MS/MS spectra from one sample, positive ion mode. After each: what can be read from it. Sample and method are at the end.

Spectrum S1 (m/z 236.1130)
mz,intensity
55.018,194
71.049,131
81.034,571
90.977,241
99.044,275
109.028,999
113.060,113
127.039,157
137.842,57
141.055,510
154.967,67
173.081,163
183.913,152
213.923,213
C9H18NO6+; most likely C9H14O6 as [M+NH4]+. No structure assigned. (p = 0.98). Observed at 2.2 min.
Fragment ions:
55.018 C3H3O+
71.049 C4H7O+
81.034 C5H5O+
99.044 C5H7O2+
109.028 C6H5O2+
113.060 C6H9O2+
127.039 C6H7O3+
141.055 C7H9O3+
173.081 C8H13O4+

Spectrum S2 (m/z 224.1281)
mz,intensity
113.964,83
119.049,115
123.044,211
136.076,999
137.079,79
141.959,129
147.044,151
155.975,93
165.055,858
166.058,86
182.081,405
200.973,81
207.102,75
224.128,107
The ion is C12H18NO3+. Likely class: Carboxylic acids and derivatives. (p = 1.00). Observed at 2.3 min.
Fragment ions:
119.049 C8H7O+
123.044 C7H7O2+
136.076 C8H10NO+
147.044 C9H7O2+
165.055 C9H9O3+
182.081 C9H12NO3+
207.102 C12H15O3+
224.128 precursor

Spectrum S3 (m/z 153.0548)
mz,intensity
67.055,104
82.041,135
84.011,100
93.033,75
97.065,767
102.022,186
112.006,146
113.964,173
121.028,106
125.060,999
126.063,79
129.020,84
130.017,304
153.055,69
The ion is C8H9O3+. (p = 1.00). Observed at 2.4 min.
Fragment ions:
67.055 C5H7+
93.033 C6H5O+
97.065 C6H9O+
121.028 C7H5O2+
125.060 C7H9O2+
153.055 precursor

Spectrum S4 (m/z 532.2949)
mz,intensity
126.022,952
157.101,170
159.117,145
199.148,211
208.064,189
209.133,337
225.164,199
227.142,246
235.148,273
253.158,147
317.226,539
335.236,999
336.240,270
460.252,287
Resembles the [M+H]+ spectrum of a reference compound (CC(CCC(=O)NCCS(=O)(=O)O)C1CCC2C3C(O)CC4CC(=O)CCC4(C)C3CC(O)C12C, m/z 514.2833); the precursor differs by +H2O. (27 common, 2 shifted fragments) That gives C26H46NO8S+. Reads as water added: a hydrated form, or a less dehydrated ion of the same compound. Treat the relationship as a lead only. Observed at 3.0 min.
Fragment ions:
126.022 C2H8NO3S+
157.101 C12H13+
159.117 C12H15+
199.148 C15H19+
208.064 C7H14NO4S+
209.133 C16H17+
225.164 C17H21+
227.142 C16H19O+
235.148 C18H19+
253.158 C18H21O+
317.226 C24H29+
335.236 C24H31O+
460.252 C26H38NO4S+

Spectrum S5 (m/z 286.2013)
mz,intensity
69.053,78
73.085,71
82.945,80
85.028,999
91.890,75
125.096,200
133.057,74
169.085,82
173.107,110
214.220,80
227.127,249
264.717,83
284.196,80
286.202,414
The ion is C15H28NO4+. Likely class: Fatty Acyls. (p = 0.99). Observed at 3.1 min.
Fragment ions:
85.028 C4H5O2+
125.096 C8H13O+
169.085 C9H13O3+
227.127 C12H19O4+

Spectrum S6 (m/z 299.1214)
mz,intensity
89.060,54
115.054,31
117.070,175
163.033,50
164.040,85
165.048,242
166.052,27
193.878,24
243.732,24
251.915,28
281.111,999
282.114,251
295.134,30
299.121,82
C17H19N2OS+; most likely C17H18N2OS as [M+H]+. No structure assigned. Likely class: Benzimidazoles. (p = 0.98). Observed at 3.3 min.
Ranked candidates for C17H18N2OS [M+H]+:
Cc1ccc2nc(SCC(C)(O)c3ccccc3)[nH]c2c1: 0.23
none of these: 0.77
Fragment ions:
117.070 C9H9+
163.033 C8H7N2S+
165.048 C8H9N2S+
281.111 C17H17N2S+
299.121 precursor

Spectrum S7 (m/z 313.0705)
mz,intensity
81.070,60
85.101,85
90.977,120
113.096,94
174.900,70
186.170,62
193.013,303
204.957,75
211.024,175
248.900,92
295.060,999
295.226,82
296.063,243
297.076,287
C17H13O6+; most likely C17H12O6 as [M+H]+. No structure assigned. (p = 0.94). Observed at 4.1 min.
Fragment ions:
193.013 C9H5O5+
211.024 C9H7O6+
295.060 C17H11O5+

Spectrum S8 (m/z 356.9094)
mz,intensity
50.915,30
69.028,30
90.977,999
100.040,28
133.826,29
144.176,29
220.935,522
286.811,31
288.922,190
No confident match or formula. Observed at 4.4 min.

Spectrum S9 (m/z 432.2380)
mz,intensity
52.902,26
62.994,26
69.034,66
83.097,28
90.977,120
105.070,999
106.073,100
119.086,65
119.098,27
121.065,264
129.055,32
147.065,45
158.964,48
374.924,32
C24H34NO6+; most likely C24H30O6 as [M+NH4]+. No structure assigned. (p = 0.96). Observed at 4.4 min.
Fragment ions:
69.034 C4H5O+
105.070 C8H9+
119.086 C9H11+
121.065 C8H9O+
147.065 C6H11O4+

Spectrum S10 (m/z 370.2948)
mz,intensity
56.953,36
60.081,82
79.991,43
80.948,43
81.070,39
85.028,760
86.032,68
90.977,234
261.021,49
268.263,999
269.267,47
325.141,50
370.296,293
The ion is C21H40NO4+. Likely class: Fatty Acyls. (p = 0.99). Observed at 4.7 min.
Fragment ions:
60.081 C3H10N+
85.028 C4H5O2+
268.263 C17H34NO+
370.296 precursor

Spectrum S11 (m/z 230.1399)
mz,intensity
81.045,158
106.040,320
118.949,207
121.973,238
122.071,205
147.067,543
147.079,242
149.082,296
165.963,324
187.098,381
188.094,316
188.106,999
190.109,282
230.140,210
The ion is C12H16N5+. This ion alone may not settle the call. (p = 0.91). Observed at 7.9 min.
Fragment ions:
81.045 C4H5N2+
106.040 C5H4N3+
122.071 C6H8N3+
147.067 C7H7N4+
147.079 C8H9N3+•
149.082 C7H9N4+
187.098 C10H11N4+
188.094 C9H10N5+
188.106 C10H12N4+•
230.140 precursor

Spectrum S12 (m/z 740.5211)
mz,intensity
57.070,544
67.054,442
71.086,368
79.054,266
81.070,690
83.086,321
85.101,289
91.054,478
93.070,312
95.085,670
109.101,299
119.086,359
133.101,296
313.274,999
C41H75NO8P+; most likely C41H74NO8P as [M+H]+. No structure assigned. Likely class: Glycerophospholipids. (p = 0.96). Observed at 8.3 min.
Fragment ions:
57.070 C4H9+
67.054 C5H7+
71.086 C5H11+
79.054 C6H7+
81.070 C6H9+
83.086 C6H11+
85.101 C6H13+
91.054 C7H7+
93.070 C7H9+
95.085 C7H11+
109.101 C8H13+
119.086 C9H11+
133.101 C10H13+
313.274 C19H37O3+

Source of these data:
Organism: Mus sp.
Instrument: Q Exactive
Material: small intestine lumen contents
Study: Mice GI lumen contents
